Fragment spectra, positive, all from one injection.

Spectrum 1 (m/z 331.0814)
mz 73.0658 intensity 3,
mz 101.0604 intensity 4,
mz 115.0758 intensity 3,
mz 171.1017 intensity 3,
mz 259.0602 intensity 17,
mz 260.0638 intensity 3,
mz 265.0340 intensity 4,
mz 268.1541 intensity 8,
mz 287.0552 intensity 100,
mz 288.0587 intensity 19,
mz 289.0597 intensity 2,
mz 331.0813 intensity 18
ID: Level 4: C17H15O7+. Retention 5.8 min.
Annotated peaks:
  331.0813 C17H15O7+ precursor
  287.0552 C15H11O6+ (C2H4O lost)
  259.0602 C14H11O5+ (C3H4O2 lost)
  101.0604 C5H9O2+

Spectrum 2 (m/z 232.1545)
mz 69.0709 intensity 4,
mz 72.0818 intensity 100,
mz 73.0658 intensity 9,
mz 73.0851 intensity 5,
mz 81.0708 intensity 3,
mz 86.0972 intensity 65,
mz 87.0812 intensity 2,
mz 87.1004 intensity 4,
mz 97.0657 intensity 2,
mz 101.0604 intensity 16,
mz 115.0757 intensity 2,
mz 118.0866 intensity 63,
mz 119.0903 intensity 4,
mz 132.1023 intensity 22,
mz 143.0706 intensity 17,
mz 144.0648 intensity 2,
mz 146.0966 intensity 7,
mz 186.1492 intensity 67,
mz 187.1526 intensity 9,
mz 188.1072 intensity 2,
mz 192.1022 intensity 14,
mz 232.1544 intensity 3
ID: Level 3: related to the [M+H]+ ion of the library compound, CCCC(NC(=O)CC)C(=O)O, with +C3H6O (+58.0419 Da). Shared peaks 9, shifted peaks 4. Ion C11H22NO4+, neutral C11H21NO4. The link is tentative. Retention 5.9 min.
Annotated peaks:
  232.1544 C11H22NO4+ precursor
  186.1492 C10H20NO2+ (CH2O2 lost)
  132.1023 C6H14NO2+
  118.0866 C5H12NO2+
  115.0757 C6H11O2+
  97.0657 C6H9O+
  86.0972 C5H12N+
  72.0818 C4H10N+
  69.0709 C5H9+

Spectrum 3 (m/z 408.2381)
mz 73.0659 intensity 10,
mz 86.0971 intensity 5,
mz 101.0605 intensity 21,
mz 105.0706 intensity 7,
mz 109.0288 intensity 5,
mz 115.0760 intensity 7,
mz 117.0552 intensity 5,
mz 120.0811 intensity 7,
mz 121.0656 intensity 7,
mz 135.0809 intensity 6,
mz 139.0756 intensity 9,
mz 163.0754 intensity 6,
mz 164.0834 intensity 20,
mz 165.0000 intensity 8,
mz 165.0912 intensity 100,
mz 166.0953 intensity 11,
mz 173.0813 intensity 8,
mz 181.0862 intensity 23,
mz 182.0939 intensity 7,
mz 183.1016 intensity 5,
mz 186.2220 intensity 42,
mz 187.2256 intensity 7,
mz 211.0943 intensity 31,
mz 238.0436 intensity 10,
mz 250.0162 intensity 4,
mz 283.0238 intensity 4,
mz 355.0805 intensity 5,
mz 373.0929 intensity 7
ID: Ion formula C22H34NO6+; adduct and structure open. Retention 5.8 min.
Annotated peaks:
  186.2220 C12H28N+
  183.1016 C10H15O3+
  181.0862 C10H13O3+
  173.0813 C8H13O4+
  165.0912 C10H13O2+
  164.0834 C10H12O2+•
  163.0754 C10H11O2+
  139.0756 C8H11O2+
  135.0809 C9H11O+
  121.0656 C8H9O+
  117.0552 C5H9O3+
  115.0760 C6H11O2+
  109.0288 C6H5O2+
  105.0706 C8H9+
  101.0605 C5H9O2+
  73.0659 C4H9O+

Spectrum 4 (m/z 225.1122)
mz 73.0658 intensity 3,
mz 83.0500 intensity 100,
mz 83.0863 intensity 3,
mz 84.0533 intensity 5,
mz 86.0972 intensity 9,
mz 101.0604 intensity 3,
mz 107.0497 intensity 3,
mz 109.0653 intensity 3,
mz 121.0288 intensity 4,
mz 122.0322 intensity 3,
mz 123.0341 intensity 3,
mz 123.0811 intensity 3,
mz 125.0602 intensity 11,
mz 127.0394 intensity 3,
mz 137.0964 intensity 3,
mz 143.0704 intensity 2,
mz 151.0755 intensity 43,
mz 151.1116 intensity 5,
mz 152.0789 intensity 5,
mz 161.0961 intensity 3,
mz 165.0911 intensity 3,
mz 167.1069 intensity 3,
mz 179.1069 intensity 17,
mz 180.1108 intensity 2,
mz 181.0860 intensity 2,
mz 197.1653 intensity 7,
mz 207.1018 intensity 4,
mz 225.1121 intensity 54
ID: Likely formula C12H16O4 ([M+H]+, ion C12H17O4+). Retention 5.9 min.
Annotated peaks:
  225.1121 C12H17O4+ precursor
  207.1018 C12H15O3+ (H2O lost)
  179.1069 C11H15O2+ (CH2O2 lost)
  151.1116 C10H15O+ (C2H2O3 lost)
  151.0755 C9H11O2+ (C3H6O2 lost)
  125.0602 C7H9O2+
  83.0500 C5H7O+

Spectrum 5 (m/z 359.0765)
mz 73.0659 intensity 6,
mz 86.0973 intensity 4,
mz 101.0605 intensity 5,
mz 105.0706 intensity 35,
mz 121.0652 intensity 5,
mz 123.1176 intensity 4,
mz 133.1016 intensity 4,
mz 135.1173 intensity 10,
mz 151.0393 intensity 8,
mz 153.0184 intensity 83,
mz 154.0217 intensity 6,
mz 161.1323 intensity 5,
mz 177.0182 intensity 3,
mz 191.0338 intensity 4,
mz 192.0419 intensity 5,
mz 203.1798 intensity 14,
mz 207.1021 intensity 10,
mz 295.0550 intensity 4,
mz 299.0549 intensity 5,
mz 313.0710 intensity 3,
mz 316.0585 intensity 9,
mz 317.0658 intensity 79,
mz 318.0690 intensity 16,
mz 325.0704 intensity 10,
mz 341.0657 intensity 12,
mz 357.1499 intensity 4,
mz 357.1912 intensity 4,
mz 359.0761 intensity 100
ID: Best ion formula, uncertain: C18H15O8+. Retention 5.9 min.
Annotated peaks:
  359.0761 C18H15O8+ precursor
  341.0657 C18H13O7+ (H2O lost)
  317.0658 C16H13O7+ (C2H2O lost)
  316.0585 C16H12O7+•
  313.0710 C17H13O6+ (CH2O2 lost)
  299.0549 C16H11O6+ (C2H4O2 lost)
  191.0338 C10H7O4+
  177.0182 C9H5O4+
  153.0184 C7H5O4+
  151.0393 C8H7O3+
  121.0652 C8H9O+
  105.0706 C8H9+

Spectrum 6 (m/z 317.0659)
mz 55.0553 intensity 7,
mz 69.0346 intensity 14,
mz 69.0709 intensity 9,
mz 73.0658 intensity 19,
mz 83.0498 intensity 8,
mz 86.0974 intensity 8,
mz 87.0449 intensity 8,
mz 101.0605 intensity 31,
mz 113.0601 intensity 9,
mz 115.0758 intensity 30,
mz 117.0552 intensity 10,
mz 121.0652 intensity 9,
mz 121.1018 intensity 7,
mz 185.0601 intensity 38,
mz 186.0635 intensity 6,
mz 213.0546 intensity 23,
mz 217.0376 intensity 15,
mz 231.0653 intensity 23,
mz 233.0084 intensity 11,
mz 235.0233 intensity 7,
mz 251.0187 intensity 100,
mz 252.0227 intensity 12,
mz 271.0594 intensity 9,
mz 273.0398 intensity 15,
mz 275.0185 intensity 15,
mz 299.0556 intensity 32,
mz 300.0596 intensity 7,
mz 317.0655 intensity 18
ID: Best ion formula, uncertain: C16H13O7+. Retention 5.8 min.
Annotated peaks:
  317.0655 C16H13O7+ precursor
  299.0556 C16H11O6+ (H2O lost)
  275.0185 C13H7O7+ (C3H6 lost)
  273.0398 C14H9O6+ (C2H4O lost)
  251.0187 C11H7O7+ (C5H6 lost)
  235.0233 C11H7O6+ (C5H6O lost)
  231.0653 C13H11O4+ (C3H2O3 lost)
  213.0546 C13H9O3+
  185.0601 C12H9O2+
  121.0652 C8H9O+
  87.0449 C4H7O2+
  83.0498 C5H7O+
  69.0346 C4H5O+
  55.0553 C4H7+

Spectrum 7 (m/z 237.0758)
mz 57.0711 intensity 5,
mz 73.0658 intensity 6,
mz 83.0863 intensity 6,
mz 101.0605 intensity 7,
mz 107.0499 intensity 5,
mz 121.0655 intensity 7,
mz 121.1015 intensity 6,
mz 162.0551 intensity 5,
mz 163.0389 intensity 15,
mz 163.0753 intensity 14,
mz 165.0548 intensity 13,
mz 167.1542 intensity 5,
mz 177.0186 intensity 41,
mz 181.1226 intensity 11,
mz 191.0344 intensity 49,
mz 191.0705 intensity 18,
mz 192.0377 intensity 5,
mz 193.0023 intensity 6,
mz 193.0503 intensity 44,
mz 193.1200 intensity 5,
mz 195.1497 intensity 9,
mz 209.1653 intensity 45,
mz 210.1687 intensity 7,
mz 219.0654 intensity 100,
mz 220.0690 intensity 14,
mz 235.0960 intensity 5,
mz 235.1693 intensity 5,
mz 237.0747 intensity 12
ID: Likely formula C12H12O5 ([M+H]+, ion C12H13O5+). Retention 5.8 min.
Annotated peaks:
  237.0747 C12H13O5+ precursor
  219.0654 C12H11O4+ (H2O lost)
  193.0503 C10H9O4+ (C2H4O lost)
  191.0705 C11H11O3+ (CH2O2 lost)
  191.0344 C10H7O4+ (C2H6O lost)
  177.0186 C9H5O4+ (C3H8O lost)
  165.0548 C9H9O3+ (C3H4O2 lost)
  163.0753 C10H11O2+ (C2H2O3 lost)
  163.0389 C9H7O3+ (C3H6O2 lost)
  121.1015 C9H13+
  121.0655 C8H9O+
  107.0499 C7H7O+
  101.0605 C5H9O2+
  73.0658 C4H9O+
Chance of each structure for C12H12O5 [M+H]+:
  Orthosporin, CC(O)Cc1cc2cc(O)cc(O)c2c(=O)o1 0.26
  other 0.74

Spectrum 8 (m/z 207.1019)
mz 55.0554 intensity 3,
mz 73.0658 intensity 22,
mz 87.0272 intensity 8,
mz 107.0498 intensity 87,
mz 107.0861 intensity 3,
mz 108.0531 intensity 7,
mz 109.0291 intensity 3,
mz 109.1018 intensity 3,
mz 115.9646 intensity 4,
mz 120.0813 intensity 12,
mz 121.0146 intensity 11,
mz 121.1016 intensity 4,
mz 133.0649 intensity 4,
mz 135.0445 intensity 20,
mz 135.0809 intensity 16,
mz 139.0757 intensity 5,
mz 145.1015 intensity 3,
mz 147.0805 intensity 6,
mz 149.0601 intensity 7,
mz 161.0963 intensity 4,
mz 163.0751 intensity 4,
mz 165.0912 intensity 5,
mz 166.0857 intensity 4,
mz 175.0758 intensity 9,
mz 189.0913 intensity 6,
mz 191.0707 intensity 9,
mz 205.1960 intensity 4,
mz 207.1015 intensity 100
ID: The ion is best explained as C12H15O3+. Retention 5.8 min.
Annotated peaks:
  207.1015 C12H15O3+ precursor
  191.0707 C11H11O3+ (CH4 lost)
  189.0913 C12H13O2+ (H2O lost)
  175.0758 C11H11O2+ (CH4O lost)
  165.0912 C10H13O2+ (C2H2O lost)
  163.0751 C10H11O2+ (C2H4O lost)
  161.0963 C11H13O+ (CH2O2 lost)
  149.0601 C9H9O2+ (C3H6O lost)
  147.0805 C10H11O+ (C2H4O2 lost)
  139.0757 C8H11O2+ (C4H4O lost)
  135.0809 C9H11O+ (C3H4O2 lost)
  135.0445 C8H7O2+ (C4H8O lost)
  133.0649 C9H9O+ (C3H6O2 lost)
  121.1016 C9H13+ (C3H2O3 lost)
  107.0498 C7H7O+
  73.0658 C4H9O+

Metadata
Source: Fusarium fujikuroi
MS platform: Q Exactive
Study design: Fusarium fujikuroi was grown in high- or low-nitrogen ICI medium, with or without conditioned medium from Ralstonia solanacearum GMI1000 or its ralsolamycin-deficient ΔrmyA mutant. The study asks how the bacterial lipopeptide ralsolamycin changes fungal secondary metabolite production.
This injection: material: culture extract; treatment: unconditioned medium control; medium: low-nitrogen ICI medium (6 mM NH4NO3)
Dataset: Fusarium
